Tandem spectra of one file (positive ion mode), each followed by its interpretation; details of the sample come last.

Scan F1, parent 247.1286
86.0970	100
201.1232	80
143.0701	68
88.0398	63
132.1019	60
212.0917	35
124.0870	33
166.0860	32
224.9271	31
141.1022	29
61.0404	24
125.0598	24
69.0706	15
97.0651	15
Ion C10H19N2O5+, likely [M+H]+ of C10H18N2O5; structure open. Estimated probability 0.96. RT = 0.6 min.
Fragment ions: 69.0706 C5H9+ | 86.0970 C5H12N+ | 88.0398 C3H6NO2+ | 97.0651 C6H9O+ | 125.0598 C7H9O2+ | 132.1019 C6H14NO2+ | 141.1022 C7H13N2O+ | 143.0701 C7H11O3+ | 166.0860 C9H12NO2+ loss of CH7NO3 | 201.1232 C9H17N2O3+ loss of CH2O2 | 212.0917 C10H14NO4+ loss of H2O + NH3

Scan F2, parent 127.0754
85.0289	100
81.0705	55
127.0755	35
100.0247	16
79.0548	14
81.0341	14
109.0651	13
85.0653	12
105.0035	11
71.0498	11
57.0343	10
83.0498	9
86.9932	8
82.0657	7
The ion is C7H11O2+. Estimated probability 1.00. RT = 0.6 min.
Fragment ions: 57.0343 C3H5O+ loss of C4H6O | 71.0498 C4H7O+ loss of C3H4O | 79.0548 C6H7+ loss of CH4O2 | 81.0341 C5H5O+ loss of C2H6O | 81.0705 C6H9+ loss of CH2O2 | 83.0498 C5H7O+ loss of C2H4O | 85.0289 C4H5O2+ loss of C3H6 | 85.0653 C5H9O+ loss of C2H2O | 109.0651 C7H9O+ loss of H2O | 127.0755 precursor

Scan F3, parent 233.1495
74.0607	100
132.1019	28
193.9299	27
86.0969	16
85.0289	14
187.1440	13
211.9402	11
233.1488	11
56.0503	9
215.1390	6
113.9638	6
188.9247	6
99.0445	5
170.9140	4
Ion C10H21N2O4+, likely [M+H]+ of C10H20N2O4; structure open. Estimated probability 0.99. RT = 0.7 min.
Fragment ions: 56.0503 C3H6N+ | 74.0607 C3H8NO+ | 85.0289 C4H5O2+ | 86.0969 C5H12N+ | 99.0445 C5H7O2+ | 132.1019 C6H14NO2+ | 187.1440 C9H19N2O2+ loss of CH2O2 | 215.1390 C10H19N2O3+ loss of H2O | 233.1488 precursor
Structure candidates for C10H20N2O4 [M+H]+, most likely first: Threonylleucine, CC(C)CC(NC(=O)C(N)C(C)O)C(=O)O 0.18 | Thr-Ile, CCC(C)C(NC(=O)C(N)C(C)O)C(=O)O 0.05 | not listed 0.77

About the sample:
Source: Homo sapiens
Acquired on: Q Exactive
Study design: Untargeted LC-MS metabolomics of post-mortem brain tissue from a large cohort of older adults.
Material: brain tissue
Study: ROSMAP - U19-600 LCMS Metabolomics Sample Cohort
